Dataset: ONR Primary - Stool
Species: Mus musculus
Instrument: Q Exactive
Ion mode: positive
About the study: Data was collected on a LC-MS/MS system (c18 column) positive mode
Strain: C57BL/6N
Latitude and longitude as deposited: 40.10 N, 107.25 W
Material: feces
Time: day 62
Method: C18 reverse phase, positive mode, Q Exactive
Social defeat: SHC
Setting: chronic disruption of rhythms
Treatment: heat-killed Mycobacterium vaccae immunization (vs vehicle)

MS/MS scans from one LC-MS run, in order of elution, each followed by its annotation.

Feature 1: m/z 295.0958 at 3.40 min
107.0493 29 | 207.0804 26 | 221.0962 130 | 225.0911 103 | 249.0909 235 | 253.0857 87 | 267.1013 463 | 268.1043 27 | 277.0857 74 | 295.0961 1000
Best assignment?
Composition C18H15O4+; not identified further.
Peak formulas, by exact mass: 107.0493: C7H7O+ (loss of C11H8O3); 207.0804: C15H11O+ (loss of C3H4O3); 221.0962: C16H13O+ (loss of C2H2O3); 225.0911: C15H13O2+ (loss of C3H2O2); 249.0909: C17H13O2+ (loss of CH2O2); 253.0857: C16H13O3+ (loss of C2H2O); 267.1013: C17H15O3+ (loss of CO); 277.0857: C18H13O3+ (loss of H2O); 295.0961: precursor

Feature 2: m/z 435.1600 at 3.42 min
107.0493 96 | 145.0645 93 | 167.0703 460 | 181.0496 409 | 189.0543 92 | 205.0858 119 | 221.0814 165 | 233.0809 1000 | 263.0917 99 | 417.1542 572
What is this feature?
Not annotated.

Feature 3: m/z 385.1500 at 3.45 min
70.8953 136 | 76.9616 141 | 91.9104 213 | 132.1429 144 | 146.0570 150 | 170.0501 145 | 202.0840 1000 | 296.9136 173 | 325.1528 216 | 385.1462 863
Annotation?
Unassigned.

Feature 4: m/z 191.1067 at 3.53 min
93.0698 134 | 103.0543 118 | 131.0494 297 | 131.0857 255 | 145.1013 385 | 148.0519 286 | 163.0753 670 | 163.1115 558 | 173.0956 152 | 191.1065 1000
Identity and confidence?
Composition C12H15O2+; not identified further.
Peak formulas, by exact mass: 93.0698: C7H9+ (loss of C5H6O2); 103.0543: C8H7+ (loss of C4H8O2); 131.0494: C9H7O+ (loss of C3H8O); 131.0857: C10H11+ (loss of C2H4O2); 145.1013: C11H13+ (loss of CH2O2); 148.0519: C9H8O2+•; 163.0753: C10H11O2+ (loss of C2H4); 163.1115: C11H15O+ (loss of CO); 173.0956: C12H13O+ (loss of H2O); 191.1065: precursor

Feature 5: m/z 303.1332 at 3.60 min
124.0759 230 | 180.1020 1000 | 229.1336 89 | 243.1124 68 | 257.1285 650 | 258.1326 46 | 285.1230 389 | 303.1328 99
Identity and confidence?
C16H19N2O4+; most likely C16H18N2O4 as [M+H]+. No structure assigned.
Structure candidates for C16H18N2O4 [M+H]+, most likely first: 0.17 C=CC1=C(C)C(=CC2=C(C)C(CCC(=O)O)C(=O)N2)NC1=O; 0.83 none of these
Peak formulas, by exact mass: 124.0759: C7H10NO+ (loss of C9H9NO3); 180.1020: C10H14NO2+ (loss of C6H5NO2); 229.1336: C14H17N2O+ (loss of C2H2O3); 243.1124: C14H15N2O2+ (loss of C2H4O2); 257.1285: C15H17N2O2+ (loss of CH2O2); 285.1230: C16H17N2O3+ (loss of H2O); 303.1328: precursor

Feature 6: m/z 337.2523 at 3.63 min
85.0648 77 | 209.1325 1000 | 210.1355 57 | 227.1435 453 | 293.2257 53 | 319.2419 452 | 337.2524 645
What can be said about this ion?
Best ion formula, uncertain: C24H33O+.
Peak formulas, by exact mass: 85.0648: C5H9O+; 209.1325: C16H17+ (loss of C8H16O); 227.1435: C16H19O+ (loss of C8H14); 293.2257: C22H29+ (loss of C2H4O); 319.2419: C24H31+ (loss of H2O); 337.2524: precursor

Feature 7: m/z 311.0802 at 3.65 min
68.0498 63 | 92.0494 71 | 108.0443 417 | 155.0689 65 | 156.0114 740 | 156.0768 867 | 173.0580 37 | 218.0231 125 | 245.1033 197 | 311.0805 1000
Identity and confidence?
[M+H]+, C12H14N4O4S, COc1cc(NS(=O)(=O)c2ccc(N)cc2)nc(OC)n1, Sulfadimethoxine [level 2] Could also be Sulfadoxine (COc1ncnc(NS(=O)(=O)c2ccc(N)cc2)c1OC).
Peak formulas, by exact mass: 92.0494: C6H6N+; 108.0443: C6H6NO+; 156.0114: C6H6NO2S+ (loss of C6H9N3O2); 156.0768: C6H10N3O2+ (loss of C6H5NO2S); 218.0231: C6H8N3O4S+ (loss of C6H7N); 245.1033: C12H13N4O2+ (loss of H2O2S); 311.0805: precursor

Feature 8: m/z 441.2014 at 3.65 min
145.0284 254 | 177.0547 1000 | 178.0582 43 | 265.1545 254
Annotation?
[M+H]+, C24H28N2O6, COc1cc(C=CC(=O)NCCCCNC(=O)C=Cc2ccc(O)c(OC)c2)ccc1O, Diferuloyl putrescine [level 2].
Peak formulas, by exact mass: 145.0284: C9H5O2+; 177.0547: C10H9O3+ feruloyl acylium; 265.1545: C14H21N2O3+ from *NCCCCNC(=O)C=Cc1ccc(O)c(OC)c1

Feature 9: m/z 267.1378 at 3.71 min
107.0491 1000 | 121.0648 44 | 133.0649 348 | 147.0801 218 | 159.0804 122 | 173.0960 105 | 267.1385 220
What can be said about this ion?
Composition C18H19O2+; not identified further.
Peak formulas, by exact mass: 107.0491: C7H7O+ (loss of C11H12O); 121.0648: C8H9O+ (loss of C10H10O); 133.0649: C9H9O+ (loss of C9H10O); 147.0801: C10H11O+ (loss of C8H8O); 159.0804: C11H11O+ (loss of C7H8O); 173.0960: C12H13O+ (loss of C6H6O); 267.1385: precursor

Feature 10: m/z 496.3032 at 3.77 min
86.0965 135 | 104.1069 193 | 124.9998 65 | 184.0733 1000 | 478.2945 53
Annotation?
Lipid PC 15:0 (C23H46NO8P, [M+H]+); chains and positions are not fixed.
Peak formulas, by exact mass: 86.0965: C5H12N+; 104.1069: C5H14NO+; 124.9998: C2H6O4P+; 184.0733: C5H15NO4P+; 478.2945: C23H45NO7P+ (loss of H2O)

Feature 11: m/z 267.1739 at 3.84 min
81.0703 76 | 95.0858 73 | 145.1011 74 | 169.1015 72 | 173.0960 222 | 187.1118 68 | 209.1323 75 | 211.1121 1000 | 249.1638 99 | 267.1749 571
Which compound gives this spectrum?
Composition C19H23O+; not identified further.
Peak formulas, by exact mass: 81.0703: C6H9+ (loss of C13H14O); 95.0858: C7H11+ (loss of C12H12O); 145.1011: C11H13+ (loss of C8H10O); 169.1015: C13H13+ (loss of C6H10O); 173.0960: C12H13O+ (loss of C7H10); 187.1118: C13H15O+ (loss of C6H8); 209.1323: C16H17+ (loss of C3H6O); 211.1121: C15H15O+ (loss of C4H8); 249.1638: C19H21+ (loss of H2O); 267.1749: precursor

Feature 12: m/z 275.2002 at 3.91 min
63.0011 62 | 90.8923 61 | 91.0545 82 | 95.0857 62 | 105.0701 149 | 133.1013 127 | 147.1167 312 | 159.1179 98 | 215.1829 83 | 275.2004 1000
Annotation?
Composition C18H27O2+; not identified further.
Peak formulas, by exact mass: 91.0545: C7H7+ (loss of C11H20O2); 95.0857: C7H11+ (loss of C11H16O2); 105.0701: C8H9+ (loss of C10H18O2); 133.1013: C10H13+ (loss of C8H14O2); 147.1167: C11H15+ (loss of C7H12O2); 275.2004: precursor

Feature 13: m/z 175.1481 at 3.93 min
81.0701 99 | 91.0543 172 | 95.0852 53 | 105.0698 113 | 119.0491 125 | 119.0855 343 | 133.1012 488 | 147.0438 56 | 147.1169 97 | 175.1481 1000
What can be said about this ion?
Composition C13H19+; not identified further.
Structure candidates for C13H20O [M+H-H2O]+, most likely first: 0.33 beta-ionone, CC(=O)C=CC1=C(C)CCCC1(C)C; 0.05 2,5,5-trimethyl-1,3,6,7-tetrahydronaphthalen-2-ol, CC1(O)CC=C2C(=CCCC2(C)C)C1; 0.62 none of these
Peak formulas, by exact mass: 81.0701: C6H9+ (loss of C7H10); 91.0543: C7H7+ (loss of C6H12); 95.0852: C7H11+ (loss of C6H8); 105.0698: C8H9+ (loss of C5H10); 119.0855: C9H11+ (loss of C4H8); 133.1012: C10H13+ (loss of C3H6); 147.1169: C11H15+ (loss of C2H4); 175.1481: precursor

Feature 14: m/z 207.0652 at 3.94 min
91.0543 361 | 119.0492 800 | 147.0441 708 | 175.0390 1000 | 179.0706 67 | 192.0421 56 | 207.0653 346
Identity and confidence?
Level 2: Sinapic acid | C11H12O5 | [M+H-H2O]+ | C(=O)(O)C=Cc1cc(OC)c(O)c(OC)c1 No standard was run, so an isomer is possible.
Peak formulas, by exact mass: 91.0543: C7H7+ benzyl/tropylium; 119.0492: C8H7O+ (loss of C3H4O3); 147.0441: C9H7O2+ coumaroyl acylium; 175.0390: C10H7O3+ (loss of CH4O); 179.0706: C10H11O3+ (loss of CO); 207.0653: precursor

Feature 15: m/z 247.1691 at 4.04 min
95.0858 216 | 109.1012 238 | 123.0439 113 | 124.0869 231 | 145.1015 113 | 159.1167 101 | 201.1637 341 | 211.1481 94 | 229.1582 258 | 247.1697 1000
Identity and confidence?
Composition C16H23O2+; not identified further.
Peak formulas, by exact mass: 95.0858: C7H11+ (loss of C9H12O2); 109.1012: C8H13+ (loss of C8H10O2); 123.0439: C7H7O2+ (loss of C9H16); 145.1015: C11H13+ (loss of C5H10O2); 159.1167: C12H15+ (loss of C4H8O2); 201.1637: C15H21+ (loss of CH2O2); 211.1481: C16H19+ (loss of 2 H2O); 229.1582: C16H21O+ (loss of H2O); 247.1697: precursor

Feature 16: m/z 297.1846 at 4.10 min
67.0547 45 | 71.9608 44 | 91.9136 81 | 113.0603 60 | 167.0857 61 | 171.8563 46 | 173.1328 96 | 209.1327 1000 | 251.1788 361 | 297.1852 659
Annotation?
Composition C20H25O2+; not identified further.
Peak formulas, by exact mass: 67.0547: C5H7+; 113.0603: C6H9O2+ (loss of C14H16); 167.0857: C13H11+ (loss of C7H14O2); 173.1328: C13H17+ (loss of C7H8O2); 209.1327: C16H17+ (loss of C4H8O2); 251.1788: C19H23+ (loss of CH2O2); 297.1852: precursor

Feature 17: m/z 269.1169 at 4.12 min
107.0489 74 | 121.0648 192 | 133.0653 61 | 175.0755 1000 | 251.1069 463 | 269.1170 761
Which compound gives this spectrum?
Composition C17H17O3+; not identified further.
Structure candidates, most likely first: 0.29 Diphenolic acid, CC(CCC(=O)O)(c1ccc(O)cc1)c1ccc(O)cc1 as [M+H-H2O]+; 0.06 CC(=O)C(=Cc1ccc(O)cc1)Cc1ccc(O)cc1 as [M+H]+; 0.65 none of these
Peak formulas, by exact mass: 107.0489: C7H7O+ (loss of C10H10O2); 121.0648: C8H9O+ (loss of C9H8O2); 133.0653: C9H9O+ (loss of C8H8O2); 175.0755: C11H11O2+ (loss of C6H6O); 251.1069: C17H15O2+ (loss of H2O); 269.1170: precursor

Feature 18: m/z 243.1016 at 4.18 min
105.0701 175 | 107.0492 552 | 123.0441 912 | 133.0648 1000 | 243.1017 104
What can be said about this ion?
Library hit: Equol; C15H14O3; [M+H]+; Oc1ccc(C2COc3cc(O)ccc3C2)cc1.
Peak formulas, by exact mass: 105.0701: C8H9+ (loss of C7H6O3); 107.0492: C7H7O+ hydroxybenzyl; 123.0441: C7H7O2+ (loss of C8H8O); 133.0648: C9H9O+ (loss of C6H6O2); 243.1017: precursor

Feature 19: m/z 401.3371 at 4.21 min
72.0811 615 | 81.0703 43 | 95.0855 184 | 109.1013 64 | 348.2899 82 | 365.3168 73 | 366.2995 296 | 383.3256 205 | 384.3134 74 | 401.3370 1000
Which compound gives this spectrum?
C22H45N2O4+; most likely C22H44N2O4 as [M+H]+. No structure assigned.
Peak formulas, by exact mass: 72.0811: C4H10N+; 81.0703: C6H9+; 95.0855: C7H11+; 109.1013: C8H13+; 348.2899: C22H38NO2+ (loss of 2 H2O + NH3); 365.3168: C22H41N2O2+ (loss of 2 H2O); 366.2995: C22H40NO3+ (loss of H2O + NH3); 383.3256: C22H43N2O3+ (loss of H2O); 401.3370: precursor

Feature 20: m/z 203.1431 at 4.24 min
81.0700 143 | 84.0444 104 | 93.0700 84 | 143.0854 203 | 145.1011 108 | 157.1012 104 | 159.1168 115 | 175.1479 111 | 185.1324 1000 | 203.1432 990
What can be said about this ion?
Composition C14H19O+; not identified further.
Peak formulas, by exact mass: 81.0700: C6H9+ (loss of C8H10O); 93.0700: C7H9+ (loss of C7H10O); 143.0854: C11H11+ (loss of C3H8O); 145.1011: C11H13+ (loss of C3H6O); 157.1012: C12H13+ (loss of C2H6O); 159.1168: C12H15+ (loss of C2H4O); 175.1479: C13H19+ (loss of CO); 185.1324: C14H17+ (loss of H2O); 203.1432: precursor

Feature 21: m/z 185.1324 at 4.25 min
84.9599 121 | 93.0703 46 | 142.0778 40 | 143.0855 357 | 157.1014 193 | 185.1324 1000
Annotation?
Composition C14H17+; not identified further.
Peak formulas, by exact mass: 93.0703: C7H9+ (loss of C7H8); 142.0778: C11H10+•; 143.0855: C11H11+ (loss of C3H6); 157.1014: C12H13+ (loss of C2H4); 185.1324: precursor

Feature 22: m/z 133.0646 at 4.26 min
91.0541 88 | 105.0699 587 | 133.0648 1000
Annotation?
Composition C9H9O+; not identified further.
Peak formulas, by exact mass: 91.0541: C7H7+ (loss of C2H2O); 105.0699: C8H9+ (loss of CO); 133.0648: precursor

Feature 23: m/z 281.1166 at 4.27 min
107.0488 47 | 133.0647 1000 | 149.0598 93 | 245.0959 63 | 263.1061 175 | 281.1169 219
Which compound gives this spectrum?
Composition C18H17O3+; not identified further.
Structure candidates for C18H18O4 [M+H-H2O]+, most likely first: 0.30 Enterolactone, O=C1OCC(Cc2cccc(O)c2)C1Cc1cccc(O)c1; 0.70 none of these
Peak formulas, by exact mass: 107.0488: C7H7O+ (loss of C11H10O2); 133.0647: C9H9O+ (loss of C9H8O2); 149.0598: C9H9O2+ (loss of C9H8O); 245.0959: C18H13O+ (loss of 2 H2O); 263.1061: C18H15O2+ (loss of H2O); 281.1169: precursor

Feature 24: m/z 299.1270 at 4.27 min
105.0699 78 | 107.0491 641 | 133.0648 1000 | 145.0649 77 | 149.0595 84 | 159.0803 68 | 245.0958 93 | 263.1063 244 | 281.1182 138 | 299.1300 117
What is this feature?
[M+H]+ of Enterolactone (C18H18O4); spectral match. O=C1OCC(Cc2cccc(O)c2)C1Cc1cccc(O)c1 Regioisomers cannot be ruled out by MS2.
Peak formulas, by exact mass: 105.0699: C8H9+ (loss of C10H10O4); 107.0491: C7H7O+ from *Cc1cccc(O)c1; 133.0648: C9H9O+ (loss of C9H10O3); 145.0649: C10H9O+ (loss of C8H10O3); 149.0595: C9H9O2+ (loss of C9H10O2); 159.0803: C11H11O+ (loss of C7H8O3); 245.0958: C18H13O+ (loss of 3 H2O); 263.1063: C18H15O2+ (loss of 2 H2O); 281.1182: C18H17O3+ (loss of H2O); 299.1300: precursor

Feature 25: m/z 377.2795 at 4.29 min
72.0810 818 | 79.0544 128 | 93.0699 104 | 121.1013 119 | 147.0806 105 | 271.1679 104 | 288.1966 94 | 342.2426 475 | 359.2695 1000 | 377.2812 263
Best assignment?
C22H37N2O3+; most likely C22H36N2O3 as [M+H]+. No structure assigned.
Peak formulas, by exact mass: 72.0810: C4H10N+; 79.0544: C6H7+; 93.0699: C7H9+; 121.1013: C9H13+; 147.0806: C10H11O+; 288.1966: C18H26NO2+ (loss of C4H11NO); 342.2426: C22H32NO2+ (loss of H2O + NH3); 359.2695: C22H35N2O2+ (loss of H2O); 377.2812: precursor

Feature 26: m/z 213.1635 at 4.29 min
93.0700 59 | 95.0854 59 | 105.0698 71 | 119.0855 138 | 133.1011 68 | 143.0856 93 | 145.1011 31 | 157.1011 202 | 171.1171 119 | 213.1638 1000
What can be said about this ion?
Precursor ion composition C16H21+; no structure assigned.
Peak formulas, by exact mass: 93.0700: C7H9+ (loss of C9H12); 95.0854: C7H11+ (loss of C9H10); 105.0698: C8H9+ (loss of C8H12); 119.0855: C9H11+ (loss of C7H10); 133.1011: C10H13+ (loss of C6H8); 143.0856: C11H11+ (loss of C5H10); 145.1011: C11H13+ (loss of C5H8); 157.1011: C12H13+ (loss of C4H8); 171.1171: C13H15+ (loss of C3H6); 213.1638: precursor

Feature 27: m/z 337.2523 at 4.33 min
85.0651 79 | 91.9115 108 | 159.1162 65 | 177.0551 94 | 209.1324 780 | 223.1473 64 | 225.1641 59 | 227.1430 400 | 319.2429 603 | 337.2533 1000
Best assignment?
Best ion formula, uncertain: C24H33O+.
Peak formulas, by exact mass: 85.0651: C5H9O+; 159.1162: C12H15+ (loss of C12H18O); 209.1324: C16H17+ (loss of C8H16O); 223.1473: C17H19+ (loss of C7H14O); 225.1641: C17H21+ (loss of C7H12O); 227.1430: C16H19O+ (loss of C8H14); 319.2429: C24H31+ (loss of H2O); 337.2533: precursor

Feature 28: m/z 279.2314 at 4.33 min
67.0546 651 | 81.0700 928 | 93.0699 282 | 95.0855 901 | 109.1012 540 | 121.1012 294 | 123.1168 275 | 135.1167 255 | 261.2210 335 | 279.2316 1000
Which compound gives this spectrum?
Composition C18H31O2+; not identified further. Class: Fatty Acyls.
Peak formulas, by exact mass: 67.0546: C5H7+; 81.0700: C6H9+ (loss of C12H22O2); 93.0699: C7H9+ (loss of C11H22O2); 95.0855: C7H11+ (loss of C11H20O2); 109.1012: C8H13+ (loss of C10H18O2); 121.1012: C9H13+ (loss of C9H18O2); 123.1168: C9H15+ (loss of C9H16O2); 135.1167: C10H15+ (loss of C8H16O2); 261.2210: C18H29O+ (loss of H2O); 279.2316: precursor

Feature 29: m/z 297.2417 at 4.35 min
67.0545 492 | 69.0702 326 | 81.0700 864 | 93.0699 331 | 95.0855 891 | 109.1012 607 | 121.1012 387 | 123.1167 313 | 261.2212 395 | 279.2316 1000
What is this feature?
Composition C18H33O3+; not identified further.
Peak formulas, by exact mass: 67.0545: C5H7+; 69.0702: C5H9+; 81.0700: C6H9+; 93.0699: C7H9+; 95.0855: C7H11+; 109.1012: C8H13+ (loss of C10H20O3); 121.1012: C9H13+ (loss of C9H20O3); 123.1167: C9H15+ (loss of C9H18O3); 261.2212: C18H29O+ (loss of 2 H2O); 279.2316: C18H31O2+ (loss of H2O)

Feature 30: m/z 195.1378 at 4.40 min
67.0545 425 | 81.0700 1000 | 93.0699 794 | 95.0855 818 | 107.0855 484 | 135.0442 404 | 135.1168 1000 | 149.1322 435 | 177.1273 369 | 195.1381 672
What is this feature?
Composition C12H19O2+; not identified further.
Peak formulas, by exact mass: 67.0545: C5H7+ (loss of C7H12O2); 81.0700: C6H9+ (loss of C6H10O2); 93.0699: C7H9+ (loss of C5H10O2); 95.0855: C7H11+ (loss of C5H8O2); 107.0855: C8H11+ (loss of C4H8O2); 135.1168: C10H15+ (loss of C2H4O2); 149.1322: C11H17+ (loss of CH2O2); 177.1273: C12H17O+ (loss of H2O); 195.1381: precursor

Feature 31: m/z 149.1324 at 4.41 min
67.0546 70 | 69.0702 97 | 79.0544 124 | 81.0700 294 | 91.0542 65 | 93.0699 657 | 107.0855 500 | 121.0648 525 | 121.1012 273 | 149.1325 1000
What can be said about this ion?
Composition C11H17+; not identified further.
Peak formulas, by exact mass: 67.0546: C5H7+ (loss of C6H10); 69.0702: C5H9+ (loss of C6H8); 79.0544: C6H7+ (loss of C5H10); 81.0700: C6H9+ (loss of C5H8); 91.0542: C7H7+ (loss of C4H10); 93.0699: C7H9+ (loss of C4H8); 107.0855: C8H11+ (loss of C3H6); 121.1012: C9H13+ (loss of C2H4); 149.1325: precursor

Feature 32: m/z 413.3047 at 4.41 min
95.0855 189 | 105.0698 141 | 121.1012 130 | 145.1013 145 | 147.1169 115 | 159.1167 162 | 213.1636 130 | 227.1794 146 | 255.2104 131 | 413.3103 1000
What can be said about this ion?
No annotation.

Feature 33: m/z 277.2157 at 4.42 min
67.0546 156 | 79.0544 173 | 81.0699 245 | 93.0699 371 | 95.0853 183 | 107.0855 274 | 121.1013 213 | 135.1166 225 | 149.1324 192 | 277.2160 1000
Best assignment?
Composition C18H29O2+; not identified further.
Peak formulas, by exact mass: 67.0546: C5H7+; 79.0544: C6H7+ (loss of C12H22O2); 81.0699: C6H9+ (loss of C12H20O2); 93.0699: C7H9+ (loss of C11H20O2); 95.0853: C7H11+ (loss of C11H18O2); 107.0855: C8H11+ (loss of C10H18O2); 121.1013: C9H13+ (loss of C9H16O2); 135.1166: C10H15+ (loss of C8H14O2); 149.1324: C11H17+ (loss of C7H12O2); 277.2160: precursor

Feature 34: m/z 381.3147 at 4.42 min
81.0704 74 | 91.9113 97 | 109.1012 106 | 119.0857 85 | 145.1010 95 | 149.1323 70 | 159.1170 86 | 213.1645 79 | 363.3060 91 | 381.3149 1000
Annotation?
Composition C27H41O+; not identified further. Class: Steroids and steroid derivatives.
Peak formulas, by exact mass: 81.0704: C6H9+; 109.1012: C8H13+; 119.0857: C9H11+; 145.1010: C11H13+; 149.1323: C11H17+; 159.1170: C12H15+; 213.1645: C16H21+ (loss of C11H20O); 363.3060: C27H39+ (loss of H2O); 381.3149: precursor

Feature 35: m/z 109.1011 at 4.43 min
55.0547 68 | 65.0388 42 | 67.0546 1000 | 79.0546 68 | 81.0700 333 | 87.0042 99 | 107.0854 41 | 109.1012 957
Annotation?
Composition C8H13+; not identified further. Possibly formed in the source.
Peak formulas, by exact mass: 55.0547: C4H7+ (loss of C4H6); 65.0388: C5H5+ (loss of C3H8); 67.0546: C5H7+ (loss of C3H6); 79.0546: C6H7+ (loss of C2H6); 81.0700: C6H9+ (loss of C2H4); 109.1012: precursor

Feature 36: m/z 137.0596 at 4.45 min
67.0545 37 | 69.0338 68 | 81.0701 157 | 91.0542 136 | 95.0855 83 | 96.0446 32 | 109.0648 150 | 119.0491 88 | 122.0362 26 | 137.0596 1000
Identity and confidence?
Composition C8H9O2+; not identified further.
Structure candidates for C8H8O2 [M+H]+, most likely first: 0.10 3-ethylcyclohexa-3,5-diene-1,2-dione, CCC1=CC=CC(=O)C1=O; 0.06 4-ethylcyclohexa-3,5-diene-1,2-dione, CCC1=CC(=O)C(=O)C=C1; 0.04 CC(O)=C1C=CC=CC1=O; 0.04 2-hydroxy-3-methylcyclohepta-2,4,6-trien-1-one, Cc1ccccc(=O)c1O; 0.76 none of these
Peak formulas, by exact mass: 67.0545: C5H7+ (loss of C3H2O2); 69.0338: C4H5O+ (loss of C4H4O); 81.0701: C6H9+ (loss of C2O2); 91.0542: C7H7+ (loss of CH2O2); 109.0648: C7H9O+ (loss of CO); 119.0491: C8H7O+ (loss of H2O); 122.0362: C7H6O2+•; 137.0596: precursor

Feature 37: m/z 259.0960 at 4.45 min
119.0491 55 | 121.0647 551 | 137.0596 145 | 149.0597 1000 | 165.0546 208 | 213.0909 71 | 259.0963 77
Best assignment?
[M+H]+ of C15H14O4: O-Desmethylangolensin, CC(C(=O)c1ccc(O)cc1O)c1ccc(O)cc1. Class: Stilbenes.
Structure candidates for C15H14O4 [M+H]+, most likely first: 0.97 O-Desmethylangolensin, CC(C(=O)c1ccc(O)cc1O)c1ccc(O)cc1; 0.03 none of these
Peak formulas, by exact mass: 119.0491: C8H7O+ (loss of C7H8O3); 121.0647: C8H9O+ from *C(C)c1ccc(O)cc1; 137.0596: C8H9O2+ (loss of C7H6O2); 149.0597: C9H9O2+ from *C(=O)C(C)c1ccc(O)cc1; 165.0546: C9H9O3+ from *C(C)C(=O)c1ccc(O)cc1O; 213.0909: C14H13O2+ (loss of CH2O2); 259.0963: precursor

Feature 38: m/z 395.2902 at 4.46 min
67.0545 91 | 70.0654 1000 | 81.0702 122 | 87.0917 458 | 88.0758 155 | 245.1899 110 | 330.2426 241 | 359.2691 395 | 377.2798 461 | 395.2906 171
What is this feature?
C22H39N2O4+; most likely C22H38N2O4 as [M+H]+. No structure assigned.
Peak formulas, by exact mass: 67.0545: C5H7+; 70.0654: C4H8N+; 81.0702: C6H9+; 87.0917: C4H11N2+; 88.0758: C4H10NO+; 245.1899: C17H25O+ (loss of C5H14N2O3); 330.2426: C21H32NO2+ (loss of CH7NO2); 359.2691: C22H35N2O2+ (loss of 2 H2O); 377.2798: C22H37N2O3+ (loss of H2O); 395.2906: precursor
